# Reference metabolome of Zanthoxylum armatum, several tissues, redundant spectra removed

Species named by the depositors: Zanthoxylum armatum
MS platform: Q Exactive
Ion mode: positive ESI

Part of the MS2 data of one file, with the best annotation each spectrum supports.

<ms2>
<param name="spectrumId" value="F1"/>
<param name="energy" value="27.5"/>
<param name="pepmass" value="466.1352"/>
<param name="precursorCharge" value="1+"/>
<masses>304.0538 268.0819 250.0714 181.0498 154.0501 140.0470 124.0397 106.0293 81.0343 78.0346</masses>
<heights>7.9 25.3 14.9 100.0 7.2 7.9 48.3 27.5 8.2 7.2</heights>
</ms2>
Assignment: Likely formula C21H23NO11 ([M+H]+, ion C21H24NO11+). Likely class: Tannins. (p = 0.97).
Fragment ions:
  78.0346 C5H4N+
  81.0343 C5H5O+
  106.0293 C6H4NO+
  124.0397 C6H6NO2+
  154.0501 C7H8NO3+
  181.0498 C9H9O4+
  250.0714 C12H12NO5+
  268.0819 C12H14NO6+

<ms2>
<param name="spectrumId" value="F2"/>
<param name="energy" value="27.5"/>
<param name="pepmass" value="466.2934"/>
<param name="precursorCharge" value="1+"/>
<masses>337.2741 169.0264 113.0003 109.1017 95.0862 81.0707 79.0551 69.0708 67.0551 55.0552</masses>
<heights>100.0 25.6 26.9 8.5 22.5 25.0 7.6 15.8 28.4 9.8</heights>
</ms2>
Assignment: Likely formula C22H41O7P ([M+NH4]+, ion C22H45NO7P+). Likely class: Glycerophospholipids. (p = 0.95).
Ranked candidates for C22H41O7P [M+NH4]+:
  CCCCCC=CCC=CCCCCCCCC(=O)OCC(O)COP(=O)(O)OC: 0.52
  CCCCCC=CCC=CCCCCCCCC(=O)OC(CO)COP(=O)(O)OC (in silico): 0.04
  other: 0.44
Fragment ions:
  55.0552 C4H7+
  67.0551 C5H7+
  69.0708 C5H9+
  79.0551 C6H7+
  81.0707 C6H9+
  95.0862 C7H11+
  109.1017 C8H13+
  113.0003 CH6O4P+
  169.0264 C4H10O5P+
  337.2741 C21H37O3+

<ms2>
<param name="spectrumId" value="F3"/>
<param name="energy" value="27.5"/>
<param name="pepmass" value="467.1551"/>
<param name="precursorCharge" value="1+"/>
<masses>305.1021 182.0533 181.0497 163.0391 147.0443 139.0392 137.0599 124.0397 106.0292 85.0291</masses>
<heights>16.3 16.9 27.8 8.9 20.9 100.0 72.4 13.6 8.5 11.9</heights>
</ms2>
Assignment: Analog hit: Catechin 3-O-glucose | OCC1OC(OC2Cc3c(O)cc(O)cc3OC2c2ccc(O)c(O)c2)C(O)C(O)C1O | [M+H]+ | delta +14.0157 | +CH2. (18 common, 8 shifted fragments) That gives C22H26O11 ([M+H]+). Most simply one more CH2 (methylated form or homolog), position undetermined. The link is tentative.
Fragment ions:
  85.0291 C4H5O2+
  137.0599 C8H9O2+
  139.0392 C7H7O3+
  147.0443 C9H7O2+
  163.0391 C9H7O3+
  181.0497 C9H9O4+
  305.1021 C16H17O6+

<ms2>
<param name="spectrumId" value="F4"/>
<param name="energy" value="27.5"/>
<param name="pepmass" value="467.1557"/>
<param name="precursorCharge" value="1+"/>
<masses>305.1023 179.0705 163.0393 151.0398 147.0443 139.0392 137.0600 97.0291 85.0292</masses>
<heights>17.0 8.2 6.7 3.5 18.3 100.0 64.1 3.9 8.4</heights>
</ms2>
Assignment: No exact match. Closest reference: Catechin 3-O-glucose, OCC1OC(OC2Cc3c(O)cc(O)cc3OC2c2ccc(O)c(O)c2)C(O)C(O)C1O ([M+H]+ 453.1391), shifted by +14.0157 (+CH2). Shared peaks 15, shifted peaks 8. So [M+H]+ of C22H26O11. Suggests one more CH2 (methylated form or homolog).
Fragment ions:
  85.0292 C4H5O2+
  97.0291 C5H5O2+
  137.0600 C8H9O2+
  139.0392 C7H7O3+
  147.0443 C9H7O2+
  151.0398 C8H7O3+
  163.0393 C9H7O3+
  179.0705 C10H11O3+
  305.1023 C16H17O6+

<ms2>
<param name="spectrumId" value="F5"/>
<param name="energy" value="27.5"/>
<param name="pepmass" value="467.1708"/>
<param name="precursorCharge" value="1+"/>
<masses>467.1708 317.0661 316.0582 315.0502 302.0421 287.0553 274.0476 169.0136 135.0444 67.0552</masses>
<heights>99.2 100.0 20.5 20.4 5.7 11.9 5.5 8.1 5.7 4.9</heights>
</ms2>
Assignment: Formula only (level 4): ion C26H27O8+; adduct uncertain.
Fragment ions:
  67.0552 C5H7+
  135.0444 C8H7O2+
  169.0136 C7H5O5+
  287.0553 C15H11O6+
  315.0502 C16H11O7+
  316.0582 C16H12O7+•
  317.0661 C16H13O7+
  467.1708 C26H27O8+ (precursor)

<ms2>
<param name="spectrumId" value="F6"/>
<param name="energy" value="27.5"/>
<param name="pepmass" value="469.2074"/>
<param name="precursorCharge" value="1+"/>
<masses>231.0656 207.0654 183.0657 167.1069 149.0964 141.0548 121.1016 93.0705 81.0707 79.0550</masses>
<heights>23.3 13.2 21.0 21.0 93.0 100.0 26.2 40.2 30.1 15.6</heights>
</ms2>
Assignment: Likely formula C23H32O10 ([M+H]+, ion C23H33O10+). Likely class: Saccharolipids. (p = 0.91).
Ranked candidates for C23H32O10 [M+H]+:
  COc1cc(O)cc(OC2OC(COC(=O)C3=CCC(C(C)(C)O)CC3)C(O)C(O)C2O)c1 (in silico): 0.19
  other: 0.81
Fragment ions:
  79.0550 C6H7+
  81.0707 C6H9+
  93.0705 C7H9+
  121.1016 C9H13+
  141.0548 C7H9O3+
  149.0964 C10H13O+
  167.1069 C10H15O2+
  183.0657 C9H11O4+
  207.0654 C11H11O4+
  231.0656 C13H11O4+

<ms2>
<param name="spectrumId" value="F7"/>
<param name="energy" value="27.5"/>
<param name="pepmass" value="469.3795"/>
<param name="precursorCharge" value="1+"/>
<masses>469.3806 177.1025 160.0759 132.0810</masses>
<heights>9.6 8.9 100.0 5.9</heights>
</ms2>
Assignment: Ion formula C30H49N2O2+; adduct and structure open. Likely class: Indoles and derivatives. (p = 0.99).
Fragment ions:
  132.0810 C9H10N+
  160.0759 C10H10NO+
  177.1025 C10H13N2O+
  469.3806 C30H49N2O2+ (precursor)

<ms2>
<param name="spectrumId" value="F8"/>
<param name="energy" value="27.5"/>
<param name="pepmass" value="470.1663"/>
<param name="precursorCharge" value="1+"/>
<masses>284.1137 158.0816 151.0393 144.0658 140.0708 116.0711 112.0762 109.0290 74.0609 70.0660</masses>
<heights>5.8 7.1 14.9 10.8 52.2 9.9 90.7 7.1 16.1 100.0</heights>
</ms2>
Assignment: Likely formula C21H27NO11 ([M+H]+, ion C21H28NO11+). Likely class: Carboxylic acids and derivatives. (p = 0.92).
Fragment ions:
  70.0660 C4H8N+
  74.0609 C3H8NO+
  109.0290 C6H5O2+
  112.0762 C6H10NO+
  116.0711 C5H10NO2+
  140.0708 C7H10NO2+
  144.0658 C6H10NO3+
  151.0393 C8H7O3+
  158.0816 C7H12NO3+
  284.1137 C13H18NO6+

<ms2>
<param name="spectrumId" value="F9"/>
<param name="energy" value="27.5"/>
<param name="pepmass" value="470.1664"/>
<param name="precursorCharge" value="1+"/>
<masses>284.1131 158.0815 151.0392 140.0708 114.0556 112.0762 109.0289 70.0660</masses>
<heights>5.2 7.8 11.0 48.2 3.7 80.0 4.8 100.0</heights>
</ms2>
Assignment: Likely formula C21H27NO11 ([M+H]+, ion C21H28NO11+). Likely class: Carboxylic acids and derivatives. (p = 0.93).
Fragment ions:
  70.0660 C4H8N+
  109.0289 C6H5O2+
  112.0762 C6H10NO+
  140.0708 C7H10NO2+
  151.0392 C8H7O3+
  158.0815 C7H12NO3+
  284.1131 C13H18NO6+

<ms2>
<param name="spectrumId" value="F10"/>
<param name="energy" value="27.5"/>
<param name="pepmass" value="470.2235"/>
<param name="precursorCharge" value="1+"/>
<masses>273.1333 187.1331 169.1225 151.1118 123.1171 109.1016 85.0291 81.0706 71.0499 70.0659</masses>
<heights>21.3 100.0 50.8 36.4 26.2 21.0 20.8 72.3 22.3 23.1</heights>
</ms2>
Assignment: Ion formula C19H36NO12+; adduct and structure open. (p = 0.99).
Fragment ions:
  71.0499 C4H7O+
  81.0706 C6H9+
  85.0291 C4H5O2+
  109.1016 C8H13+
  123.1171 C9H15+
  151.1118 C10H15O+
  169.1225 C10H17O2+
  187.1331 C10H19O3+
  273.1333 C13H21O6+

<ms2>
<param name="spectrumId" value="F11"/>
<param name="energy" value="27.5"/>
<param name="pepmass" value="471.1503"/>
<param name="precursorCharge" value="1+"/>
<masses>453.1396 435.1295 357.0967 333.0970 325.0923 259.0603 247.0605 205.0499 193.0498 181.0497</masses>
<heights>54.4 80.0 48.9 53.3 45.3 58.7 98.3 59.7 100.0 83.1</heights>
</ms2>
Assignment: Level 4: C21H27O12+.
Fragment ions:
  181.0497 C9H9O4+
  193.0498 C10H9O4+
  205.0499 C11H9O4+
  247.0605 C13H11O5+
  259.0603 C14H11O5+
  325.0923 C15H17O8+
  333.0970 C17H17O7+
  357.0967 C19H17O7+
  435.1295 C21H23O10+
  453.1396 C21H25O11+

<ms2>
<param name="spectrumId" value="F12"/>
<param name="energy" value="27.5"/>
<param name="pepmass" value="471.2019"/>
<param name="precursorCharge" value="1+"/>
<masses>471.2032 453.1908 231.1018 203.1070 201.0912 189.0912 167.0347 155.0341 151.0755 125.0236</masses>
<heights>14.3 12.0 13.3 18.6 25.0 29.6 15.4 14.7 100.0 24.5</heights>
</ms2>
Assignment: Ion formula probably C26H31O8+. (p = 0.85).
Fragment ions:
  125.0236 C6H5O3+
  151.0755 C9H11O2+
  155.0341 C7H7O4+
  167.0347 C8H7O4+
  189.0912 C12H13O2+
  201.0912 C13H13O2+
  203.1070 C13H15O2+
  231.1018 C14H15O3+
  453.1908 C26H29O7+
  471.2032 C26H31O8+ (precursor)

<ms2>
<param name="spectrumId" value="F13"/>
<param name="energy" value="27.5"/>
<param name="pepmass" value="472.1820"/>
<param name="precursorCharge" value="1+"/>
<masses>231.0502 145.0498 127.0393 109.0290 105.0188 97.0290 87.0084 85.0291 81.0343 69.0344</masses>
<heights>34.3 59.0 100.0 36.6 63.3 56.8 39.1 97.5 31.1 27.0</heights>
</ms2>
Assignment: Likely formula C21H26O11 ([M+NH4]+, ion C21H30NO11+). (p = 0.98).
Fragment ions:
  69.0344 C4H5O+
  81.0343 C5H5O+
  85.0291 C4H5O2+
  87.0084 C3H3O3+
  97.0290 C5H5O2+
  105.0188 C3H5O4+
  109.0290 C6H5O2+
  127.0393 C6H7O3+
  145.0498 C6H9O4+
  231.0502 C9H11O7+

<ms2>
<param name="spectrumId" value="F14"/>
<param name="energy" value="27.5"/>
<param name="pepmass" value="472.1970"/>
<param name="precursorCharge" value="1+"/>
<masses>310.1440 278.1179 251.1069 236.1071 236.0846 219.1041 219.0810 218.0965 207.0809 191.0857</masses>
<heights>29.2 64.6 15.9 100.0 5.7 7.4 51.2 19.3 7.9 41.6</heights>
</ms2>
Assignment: Formula only (level 4): ion C25H30NO8+; adduct uncertain.
Fragment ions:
  191.0857 C15H11+
  207.0809 C15H11O+
  218.0965 C16H12N+
  219.0810 C16H11O+
  236.1071 C16H14NO+
  251.1069 C17H15O2+
  278.1179 C18H16NO2+
  310.1440 C19H20NO3+

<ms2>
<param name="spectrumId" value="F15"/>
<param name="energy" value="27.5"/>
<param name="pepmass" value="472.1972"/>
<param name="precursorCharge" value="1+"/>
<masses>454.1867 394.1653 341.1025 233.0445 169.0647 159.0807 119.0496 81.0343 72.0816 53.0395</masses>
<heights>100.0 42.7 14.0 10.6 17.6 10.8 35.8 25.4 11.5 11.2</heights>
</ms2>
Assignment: Ion formula C25H30NO8+; adduct and structure open. (p = 0.98).
Fragment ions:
  53.0395 C4H5+
  72.0816 C4H10N+
  81.0343 C5H5O+
  119.0496 C8H7O+
  159.0807 C11H11O+
  169.0647 C12H9O+
  233.0445 C12H9O5+
  341.1025 C19H17O6+
  394.1653 C23H24NO5+
  454.1867 C25H28NO7+

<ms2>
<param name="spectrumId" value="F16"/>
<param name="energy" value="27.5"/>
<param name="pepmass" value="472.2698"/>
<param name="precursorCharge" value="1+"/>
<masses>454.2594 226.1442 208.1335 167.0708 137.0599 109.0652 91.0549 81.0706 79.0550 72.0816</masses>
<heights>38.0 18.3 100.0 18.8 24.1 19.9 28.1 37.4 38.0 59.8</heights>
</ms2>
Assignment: Ion formula C27H38NO6+; adduct and structure open. (p = 0.95).
Fragment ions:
  72.0816 C4H10N+
  79.0550 C6H7+
  81.0706 C6H9+
  91.0549 C7H7+
  109.0652 C7H9O+
  137.0599 C8H9O2+
  167.0708 C9H11O3+
  208.1335 C12H18NO2+
  226.1442 C12H20NO3+
  454.2594 C27H36NO5+

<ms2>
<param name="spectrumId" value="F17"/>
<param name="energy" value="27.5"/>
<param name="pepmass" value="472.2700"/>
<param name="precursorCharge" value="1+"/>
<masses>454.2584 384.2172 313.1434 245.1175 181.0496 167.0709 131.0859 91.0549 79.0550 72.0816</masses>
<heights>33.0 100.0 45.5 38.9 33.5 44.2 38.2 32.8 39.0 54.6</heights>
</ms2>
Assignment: Ion formula C27H38NO6+; adduct and structure open. (p = 0.96).
Fragment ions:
  72.0816 C4H10N+
  79.0550 C6H7+
  91.0549 C7H7+
  131.0859 C10H11+
  167.0709 C9H11O3+
  181.0496 C9H9O4+
  245.1175 C15H17O3+
  313.1434 C19H21O4+
  384.2172 C23H30NO4+
  454.2584 C27H36NO5+

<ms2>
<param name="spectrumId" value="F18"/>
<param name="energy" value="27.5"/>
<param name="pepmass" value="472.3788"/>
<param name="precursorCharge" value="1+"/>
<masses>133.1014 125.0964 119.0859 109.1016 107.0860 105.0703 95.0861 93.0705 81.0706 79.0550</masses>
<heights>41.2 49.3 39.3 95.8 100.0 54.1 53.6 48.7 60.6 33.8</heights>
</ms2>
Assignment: Ion formula C30H50NO3+; adduct and structure open. (p = 1.00).
Fragment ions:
  79.0550 C6H7+
  81.0706 C6H9+
  93.0705 C7H9+
  95.0861 C7H11+
  105.0703 C8H9+
  107.0860 C8H11+
  109.1016 C8H13+
  119.0859 C9H11+
  125.0964 C8H13O+
  133.1014 C10H13+

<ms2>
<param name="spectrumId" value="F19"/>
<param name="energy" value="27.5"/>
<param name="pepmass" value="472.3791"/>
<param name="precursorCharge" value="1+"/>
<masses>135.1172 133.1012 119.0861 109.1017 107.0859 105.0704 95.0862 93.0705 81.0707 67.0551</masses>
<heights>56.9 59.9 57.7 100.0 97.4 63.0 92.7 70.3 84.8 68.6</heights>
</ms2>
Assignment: Likely formula C30H46O3 ([M+NH4]+, ion C30H50NO3+). (p = 0.94).
Fragment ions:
  67.0551 C5H7+
  81.0707 C6H9+
  93.0705 C7H9+
  95.0862 C7H11+
  105.0704 C8H9+
  107.0859 C8H11+
  109.1017 C8H13+
  119.0861 C9H11+
  133.1012 C10H13+
  135.1172 C10H15+

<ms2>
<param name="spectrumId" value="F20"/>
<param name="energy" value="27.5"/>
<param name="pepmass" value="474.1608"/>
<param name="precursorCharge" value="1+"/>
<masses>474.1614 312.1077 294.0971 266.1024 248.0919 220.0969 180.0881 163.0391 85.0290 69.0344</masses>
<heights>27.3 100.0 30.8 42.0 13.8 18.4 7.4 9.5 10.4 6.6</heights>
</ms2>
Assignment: Ion formula probably C20H28NO12+. (p = 0.86).
Fragment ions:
  69.0344 C4H5O+
  85.0290 C4H5O2+
  163.0391 C9H7O3+
  180.0881 C6H14NO5+
  220.0969 C12H14NO3+
  248.0919 C13H14NO4+
  266.1024 C13H16NO5+
  294.0971 C14H16NO6+
  312.1077 C14H18NO7+
  474.1614 C20H28NO12+ (precursor)

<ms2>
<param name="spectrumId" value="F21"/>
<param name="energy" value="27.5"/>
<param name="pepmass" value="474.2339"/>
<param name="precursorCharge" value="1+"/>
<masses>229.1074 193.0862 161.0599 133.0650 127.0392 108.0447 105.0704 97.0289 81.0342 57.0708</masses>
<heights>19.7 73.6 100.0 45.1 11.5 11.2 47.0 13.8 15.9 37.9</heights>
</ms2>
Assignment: Likely formula C22H32O10 ([M+NH4]+, ion C22H36NO10+). (p = 1.00).
Ranked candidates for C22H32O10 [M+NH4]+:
  COc1cc(C=CCO)cc(OC)c1OC1OC(COC(=O)CC(C)C)C(O)C(O)C1O (in silico): 0.13
  CCC(C)C(=O)OCC1OC(Oc2c(OC)cc(C=CCO)cc2OC)C(O)C(O)C1O (in silico): 0.08
  other: 0.79
Fragment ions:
  57.0708 C4H9+
  81.0342 C5H5O+
  97.0289 C5H5O2+
  105.0704 C8H9+
  127.0392 C6H7O3+
  133.0650 C9H9O+
  161.0599 C10H9O2+
  193.0862 C11H13O3+
  229.1074 C11H17O5+

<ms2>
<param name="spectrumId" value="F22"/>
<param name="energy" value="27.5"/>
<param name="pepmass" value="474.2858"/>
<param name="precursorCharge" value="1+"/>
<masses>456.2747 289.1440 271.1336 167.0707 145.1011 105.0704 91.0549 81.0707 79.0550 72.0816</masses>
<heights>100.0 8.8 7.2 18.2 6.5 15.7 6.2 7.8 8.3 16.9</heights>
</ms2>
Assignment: Ion formula C27H40NO6+; adduct and structure open. (p = 1.00).
Fragment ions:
  72.0816 C4H10N+
  79.0550 C6H7+
  81.0707 C6H9+
  91.0549 C7H7+
  105.0704 C8H9+
  145.1011 C11H13+
  167.0707 C9H11O3+
  271.1336 C17H19O3+
  289.1440 C17H21O4+
  456.2747 C27H38NO5+

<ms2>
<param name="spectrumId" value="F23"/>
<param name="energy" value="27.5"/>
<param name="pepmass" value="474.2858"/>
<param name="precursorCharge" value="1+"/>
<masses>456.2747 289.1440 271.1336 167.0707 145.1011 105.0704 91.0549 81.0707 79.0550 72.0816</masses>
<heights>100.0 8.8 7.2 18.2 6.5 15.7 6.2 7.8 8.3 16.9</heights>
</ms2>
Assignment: Ion formula C27H40NO6+; adduct and structure open. (p = 1.00).
Fragment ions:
  72.0816 C4H10N+
  79.0550 C6H7+
  81.0707 C6H9+
  91.0549 C7H7+
  105.0704 C8H9+
  145.1011 C11H13+
  167.0707 C9H11O3+
  271.1336 C17H19O3+
  289.1440 C17H21O4+
  456.2747 C27H38NO5+

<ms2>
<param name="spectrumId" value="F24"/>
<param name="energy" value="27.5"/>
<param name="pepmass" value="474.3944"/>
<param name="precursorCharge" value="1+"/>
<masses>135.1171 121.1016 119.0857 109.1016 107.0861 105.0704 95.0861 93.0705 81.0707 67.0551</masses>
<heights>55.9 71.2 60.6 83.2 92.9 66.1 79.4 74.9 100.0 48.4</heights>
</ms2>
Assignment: Ion formula C30H52NO3+; adduct and structure open. Likely class: Prenol lipids. (p = 1.00).
Fragment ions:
  67.0551 C5H7+
  81.0707 C6H9+
  93.0705 C7H9+
  95.0861 C7H11+
  105.0704 C8H9+
  107.0861 C8H11+
  109.1016 C8H13+
  119.0857 C9H11+
  121.1016 C9H13+
  135.1171 C10H15+

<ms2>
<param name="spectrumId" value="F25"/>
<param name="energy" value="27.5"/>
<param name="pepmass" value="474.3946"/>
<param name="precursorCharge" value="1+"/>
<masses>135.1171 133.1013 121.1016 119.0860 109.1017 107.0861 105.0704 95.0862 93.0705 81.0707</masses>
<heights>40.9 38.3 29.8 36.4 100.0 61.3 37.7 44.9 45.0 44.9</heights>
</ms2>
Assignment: Likely formula C30H48O3 ([M+NH4]+, ion C30H52NO3+). Likely class: Prenol lipids. (p = 0.88).
Fragment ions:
  81.0707 C6H9+
  93.0705 C7H9+
  95.0862 C7H11+
  105.0704 C8H9+
  107.0861 C8H11+
  109.1017 C8H13+
  119.0860 C9H11+
  121.1016 C9H13+
  133.1013 C10H13+
  135.1171 C10H15+

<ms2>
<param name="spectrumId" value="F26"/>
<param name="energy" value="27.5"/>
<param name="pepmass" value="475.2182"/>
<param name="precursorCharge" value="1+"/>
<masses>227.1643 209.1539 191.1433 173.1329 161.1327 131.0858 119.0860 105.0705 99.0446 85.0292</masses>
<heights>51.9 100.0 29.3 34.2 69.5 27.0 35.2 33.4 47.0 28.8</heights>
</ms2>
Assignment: Ion formula C22H35O11+; adduct and structure open. (p = 0.98).
Fragment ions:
  85.0292 C4H5O2+
  99.0446 C5H7O2+
  105.0705 C8H9+
  119.0860 C9H11+
  131.0858 C10H11+
  161.1327 C12H17+
  173.1329 C13H17+
  191.1433 C13H19O+
  209.1539 C13H21O2+
  227.1643 C13H23O3+

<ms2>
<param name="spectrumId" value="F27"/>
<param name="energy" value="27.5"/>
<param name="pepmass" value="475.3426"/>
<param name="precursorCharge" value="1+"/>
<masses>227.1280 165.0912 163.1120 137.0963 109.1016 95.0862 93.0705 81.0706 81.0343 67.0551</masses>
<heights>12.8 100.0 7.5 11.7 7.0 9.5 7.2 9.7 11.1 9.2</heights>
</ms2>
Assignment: Ion formula C29H47O5+; adduct and structure open. Likely class: Prenol lipids. (p = 0.99).
Fragment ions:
  67.0551 C5H7+
  81.0343 C5H5O+
  81.0706 C6H9+
  93.0705 C7H9+
  95.0862 C7H11+
  109.1016 C8H13+
  137.0963 C9H13O+
  163.1120 C11H15O+
  165.0912 C10H13O2+
  227.1280 C12H19O4+

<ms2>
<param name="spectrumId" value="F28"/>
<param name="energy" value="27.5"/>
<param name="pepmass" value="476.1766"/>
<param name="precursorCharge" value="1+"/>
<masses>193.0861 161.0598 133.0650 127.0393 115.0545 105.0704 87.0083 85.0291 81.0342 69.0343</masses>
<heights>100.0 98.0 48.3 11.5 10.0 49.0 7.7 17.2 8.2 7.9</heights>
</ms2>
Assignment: Likely formula C20H26O12 ([M+NH4]+, ion C20H30NO12+). Likely class: Organooxygen compounds. (p = 0.99).
Ranked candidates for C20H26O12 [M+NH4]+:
  COc1cc(C=CCO)cc(OC)c1OC1OC(COC(=O)CC(=O)O)C(O)C(O)C1O (in silico): 0.20
  other: 0.80
Fragment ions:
  69.0343 C4H5O+
  81.0342 C5H5O+
  85.0291 C4H5O2+
  87.0083 C3H3O3+
  105.0704 C8H9+
  115.0545 C9H7+
  127.0393 C6H7O3+
  133.0650 C9H9O+
  161.0598 C10H9O2+
  193.0861 C11H13O3+

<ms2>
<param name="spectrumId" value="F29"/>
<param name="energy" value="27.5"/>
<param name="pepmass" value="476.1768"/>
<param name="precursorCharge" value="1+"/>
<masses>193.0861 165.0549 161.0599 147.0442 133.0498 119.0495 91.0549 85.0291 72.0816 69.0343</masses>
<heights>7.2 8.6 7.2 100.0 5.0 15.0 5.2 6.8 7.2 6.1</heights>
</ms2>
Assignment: Ion formula C20H30NO12+; adduct and structure open. Likely class: Cinnamic acids and derivatives. (p = 1.00).
Fragment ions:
  69.0343 C4H5O+
  85.0291 C4H5O2+
  91.0549 C7H7+
  119.0495 C8H7O+
  133.0498 C5H9O4+
  147.0442 C9H7O2+
  161.0599 C10H9O2+
  165.0549 C9H9O3+
  193.0861 C11H13O3+

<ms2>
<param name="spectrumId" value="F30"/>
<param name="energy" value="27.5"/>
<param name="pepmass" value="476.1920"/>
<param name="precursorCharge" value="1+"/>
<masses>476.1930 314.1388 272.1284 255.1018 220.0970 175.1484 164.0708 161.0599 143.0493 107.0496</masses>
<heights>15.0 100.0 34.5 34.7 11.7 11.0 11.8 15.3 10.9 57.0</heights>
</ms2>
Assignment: Likely formula C24H29NO9 ([M+H]+, ion C24H30NO9+). Likely class: Isoquinolines and derivatives. (p = 0.97).
Fragment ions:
  107.0496 C7H7O+
  143.0493 C10H7O+
  161.0599 C10H9O2+
  164.0708 C9H10NO2+
  175.1484 C13H19+
  220.0970 C12H14NO3+
  255.1018 C16H15O3+
  272.1284 C16H18NO3+
  314.1388 C18H20NO4+
  476.1930 C24H30NO9+ (precursor)

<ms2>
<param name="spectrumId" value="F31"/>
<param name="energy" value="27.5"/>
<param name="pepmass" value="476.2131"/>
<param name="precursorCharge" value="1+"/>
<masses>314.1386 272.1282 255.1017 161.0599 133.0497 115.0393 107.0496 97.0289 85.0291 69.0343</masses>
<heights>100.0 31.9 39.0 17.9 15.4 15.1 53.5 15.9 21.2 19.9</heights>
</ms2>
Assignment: Ion formula probably C21H34NO11+. (p = 0.83).
Fragment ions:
  69.0343 C4H5O+
  85.0291 C4H5O2+
  97.0289 C5H5O2+
  107.0496 C7H7O+
  115.0393 C5H7O3+
  133.0497 C5H9O4+
  161.0599 C10H9O2+
  255.1017 C16H15O3+
  314.1386 C18H20NO4+

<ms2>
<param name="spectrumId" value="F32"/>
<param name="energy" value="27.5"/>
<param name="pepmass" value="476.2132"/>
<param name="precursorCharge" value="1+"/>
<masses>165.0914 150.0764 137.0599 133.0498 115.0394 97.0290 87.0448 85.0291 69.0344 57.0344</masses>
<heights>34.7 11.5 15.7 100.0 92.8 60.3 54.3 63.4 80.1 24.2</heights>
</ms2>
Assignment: Likely formula C21H30O11 ([M+NH4]+, ion C21H34NO11+). Likely class: Organooxygen compounds. (p = 0.98).
Ranked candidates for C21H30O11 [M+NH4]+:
  2-Methoxy-4-allylphenyl 6-O-apio-furanosyl-glucopyranoside, C=CCc1ccc(OC2OC(COC3OCC(O)(CO)C3O)C(O)C(O)C2O)c(OC)c1: 0.50
  Gein, C=CCc1ccc(OC2OC(COC3OCC(O)C(O)C3O)C(O)C(O)C2O)c(OC)c1: 0.04
  other: 0.46
Fragment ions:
  57.0344 C3H5O+
  69.0344 C4H5O+
  85.0291 C4H5O2+
  87.0448 C4H7O2+
  97.0290 C5H5O2+
  115.0394 C5H7O3+
  133.0498 C5H9O4+
  137.0599 C8H9O2+
  150.0764 C5H12NO4+
  165.0914 C10H13O2+

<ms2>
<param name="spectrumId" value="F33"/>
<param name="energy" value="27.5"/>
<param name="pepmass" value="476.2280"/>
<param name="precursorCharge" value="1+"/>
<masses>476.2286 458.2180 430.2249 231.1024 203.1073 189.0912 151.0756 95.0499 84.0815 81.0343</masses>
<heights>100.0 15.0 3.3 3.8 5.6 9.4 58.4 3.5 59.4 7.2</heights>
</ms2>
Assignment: Ion formula probably C25H34NO8+. (p = 0.83).
Fragment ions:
  81.0343 C5H5O+
  84.0815 C5H10N+
  95.0499 C6H7O+
  151.0756 C9H11O2+
  189.0912 C12H13O2+
  203.1073 C13H15O2+
  231.1024 C14H15O3+
  430.2249 C24H32NO6+
  458.2180 C25H32NO7+
  476.2286 C25H34NO8+ (precursor)

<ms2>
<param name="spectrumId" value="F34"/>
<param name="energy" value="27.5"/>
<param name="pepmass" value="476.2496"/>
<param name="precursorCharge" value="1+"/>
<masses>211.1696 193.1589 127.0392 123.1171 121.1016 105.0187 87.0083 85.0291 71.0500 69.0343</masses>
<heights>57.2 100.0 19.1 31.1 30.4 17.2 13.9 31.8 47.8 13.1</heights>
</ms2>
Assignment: Likely formula C22H34O10 ([M+NH4]+, ion C22H38NO10+). Likely class: Prenol lipids. (p = 0.97).
Ranked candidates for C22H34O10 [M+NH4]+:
  CC1=CC(=O)CC(C)(C)C1CCC(C)OC1OC(COC(=O)CC(=O)O)C(O)C(O)C1O: 0.30
  other: 0.70
Fragment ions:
  69.0343 C4H5O+
  71.0500 C4H7O+
  85.0291 C4H5O2+
  87.0083 C3H3O3+
  105.0187 C3H5O4+
  121.1016 C9H13+
  123.1171 C9H15+
  127.0392 C6H7O3+
  193.1589 C13H21O+
  211.1696 C13H23O2+

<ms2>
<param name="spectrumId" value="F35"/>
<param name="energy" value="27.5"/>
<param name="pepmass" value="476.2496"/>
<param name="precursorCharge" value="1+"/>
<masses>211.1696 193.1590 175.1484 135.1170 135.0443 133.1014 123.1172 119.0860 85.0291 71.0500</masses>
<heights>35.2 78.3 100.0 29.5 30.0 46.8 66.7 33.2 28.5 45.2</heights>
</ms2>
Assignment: Likely formula C22H34O10 ([M+NH4]+, ion C22H38NO10+). (p = 1.00).
Fragment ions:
  71.0500 C4H7O+
  85.0291 C4H5O2+
  119.0860 C9H11+
  123.1172 C9H15+
  133.1014 C10H13+
  135.0443 C8H7O2+
  135.1170 C10H15+
  175.1484 C13H19+
  193.1590 C13H21O+
  211.1696 C13H23O2+

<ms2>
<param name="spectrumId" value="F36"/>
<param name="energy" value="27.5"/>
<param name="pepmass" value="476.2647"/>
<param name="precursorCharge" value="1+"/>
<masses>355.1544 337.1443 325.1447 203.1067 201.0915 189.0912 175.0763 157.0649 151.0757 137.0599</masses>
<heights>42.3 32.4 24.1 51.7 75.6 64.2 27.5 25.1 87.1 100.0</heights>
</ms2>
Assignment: Likely formula C26H34O7 ([M+NH4]+, ion C26H38NO7+). Likely class: Furanoid lignans. (p = 0.99).
Fragment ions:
  137.0599 C8H9O2+
  151.0757 C9H11O2+
  157.0649 C11H9O+
  175.0763 C11H11O2+
  189.0912 C12H13O2+
  201.0915 C13H13O2+
  203.1067 C13H15O2+

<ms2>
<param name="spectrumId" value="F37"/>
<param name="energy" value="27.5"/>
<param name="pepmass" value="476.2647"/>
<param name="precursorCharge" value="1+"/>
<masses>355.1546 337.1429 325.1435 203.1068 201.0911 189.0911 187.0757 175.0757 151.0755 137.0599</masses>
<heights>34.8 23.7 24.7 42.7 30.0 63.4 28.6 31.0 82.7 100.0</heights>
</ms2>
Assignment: Likely formula C26H34O7 ([M+NH4]+, ion C26H38NO7+). Likely class: Furanoid lignans. (p = 0.99).
Fragment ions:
  137.0599 C8H9O2+
  151.0755 C9H11O2+
  175.0757 C11H11O2+
  187.0757 C12H11O2+
  189.0911 C12H13O2+
  201.0911 C13H13O2+
  203.1068 C13H15O2+

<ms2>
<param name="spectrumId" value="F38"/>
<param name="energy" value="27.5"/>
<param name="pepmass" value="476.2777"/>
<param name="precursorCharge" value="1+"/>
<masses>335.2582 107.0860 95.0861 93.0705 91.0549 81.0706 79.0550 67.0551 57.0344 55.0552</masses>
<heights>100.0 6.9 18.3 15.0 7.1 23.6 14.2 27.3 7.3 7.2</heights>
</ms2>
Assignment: Fragments are those of a lysophosphatidylethanolamine. Mass fits LPE 18:3, C23H42NO7P, as [M+H]+.
Fragment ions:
  55.0552 C4H7+
  57.0344 C3H5O+
  67.0551 C5H7+
  79.0550 C6H7+
  81.0706 C6H9+
  91.0549 C7H7+
  93.0705 C7H9+
  95.0861 C7H11+
  107.0860 C8H11+
  335.2582 C21H35O3+
